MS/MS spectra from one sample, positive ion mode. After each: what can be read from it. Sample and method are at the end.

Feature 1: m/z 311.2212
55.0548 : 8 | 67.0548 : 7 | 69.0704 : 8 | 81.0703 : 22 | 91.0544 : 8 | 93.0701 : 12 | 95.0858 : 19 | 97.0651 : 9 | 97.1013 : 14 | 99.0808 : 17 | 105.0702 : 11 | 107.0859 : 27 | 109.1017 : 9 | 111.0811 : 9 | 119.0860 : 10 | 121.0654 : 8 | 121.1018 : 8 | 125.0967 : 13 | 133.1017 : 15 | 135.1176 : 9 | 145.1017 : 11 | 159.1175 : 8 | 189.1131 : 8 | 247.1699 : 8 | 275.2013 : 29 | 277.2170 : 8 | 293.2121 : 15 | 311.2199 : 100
Not annotated. RT 4.0 min.

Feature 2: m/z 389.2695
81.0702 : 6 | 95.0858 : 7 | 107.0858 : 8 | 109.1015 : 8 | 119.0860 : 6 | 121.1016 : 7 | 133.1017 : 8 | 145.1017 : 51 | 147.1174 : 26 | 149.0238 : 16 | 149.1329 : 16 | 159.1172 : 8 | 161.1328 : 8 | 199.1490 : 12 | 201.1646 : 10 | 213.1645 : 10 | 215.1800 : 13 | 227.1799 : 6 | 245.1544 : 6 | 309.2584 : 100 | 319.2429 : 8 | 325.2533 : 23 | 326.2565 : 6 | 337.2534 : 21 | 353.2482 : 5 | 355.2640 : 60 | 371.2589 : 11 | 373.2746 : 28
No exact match. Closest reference: methyl (3alpha)-3-hydroxy-12-oxocholan-24-oate, COC(=O)CCC(C)C1CCC2C3CCC4CC(O)CCC4(C)C3CC(=O)C12C ([M+H]+ 405.2999), shifted by -16.0313 (-CH4). That gives C24H36O4 ([M+H]+). RT 4.7 min.
Peak assignments: 81.0702 = C6H9+; 95.0858 = C7H11+; 107.0858 = C8H11+; 109.1015 = C8H13+; 119.0860 = C9H11+; 121.1016 = C9H13+; 133.1017 = C10H13+; 145.1017 = C11H13+; 147.1174 = C11H15+; 149.1329 = C11H17+; 159.1172 = C12H15+; 161.1328 = C12H17+; 199.1490 = C15H19+; 201.1646 = C15H21+; 213.1645 = C16H21+; 215.1800 = C16H23+; 227.1799 = C17H23+; 245.1544 = C16H21O2+; 309.2584 = C23H33+ (loss of CH4O4); 353.2482 = C24H33O2+ (loss of 2 H2O); 371.2589 = C24H35O3+ (loss of H2O)

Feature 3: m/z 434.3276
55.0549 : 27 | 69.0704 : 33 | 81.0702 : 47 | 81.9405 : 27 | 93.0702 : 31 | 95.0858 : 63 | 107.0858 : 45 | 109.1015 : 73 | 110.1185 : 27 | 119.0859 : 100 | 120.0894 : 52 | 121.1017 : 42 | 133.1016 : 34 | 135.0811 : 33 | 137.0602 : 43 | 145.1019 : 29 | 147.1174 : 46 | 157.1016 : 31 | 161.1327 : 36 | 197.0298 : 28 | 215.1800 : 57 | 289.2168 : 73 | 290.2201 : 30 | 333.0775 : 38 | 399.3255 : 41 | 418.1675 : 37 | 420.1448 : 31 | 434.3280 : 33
Composition C26H44NO4+; not identified further. Estimated probability 0.99. RT 4.7 min.
Peak assignments: 55.0549 = C4H7+; 69.0704 = C5H9+; 81.0702 = C6H9+; 93.0702 = C7H9+; 95.0858 = C7H11+; 107.0858 = C8H11+; 109.1015 = C8H13+; 119.0859 = C9H11+; 121.1017 = C9H13+; 133.1016 = C10H13+; 135.0811 = C9H11O+; 137.0602 = C8H9O2+; 145.1019 = C11H13+; 147.1174 = C11H15+; 157.1016 = C12H13+; 161.1327 = C12H17+; 215.1800 = C16H23+; 289.2168 = C19H29O2+; 434.3280 = C26H44NO4+ precursor

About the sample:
Organism or sample type: Homo sapiens
MS platform: Q Exactive
Study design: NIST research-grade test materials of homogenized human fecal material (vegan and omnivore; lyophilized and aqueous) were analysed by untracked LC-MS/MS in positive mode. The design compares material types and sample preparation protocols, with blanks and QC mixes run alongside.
This injection: material: feces; material form: aqueous; method: Q Exactive, C18 reverse phase, positive mode; extract: methanol-water (1:1); treatment: vegan diet
Title: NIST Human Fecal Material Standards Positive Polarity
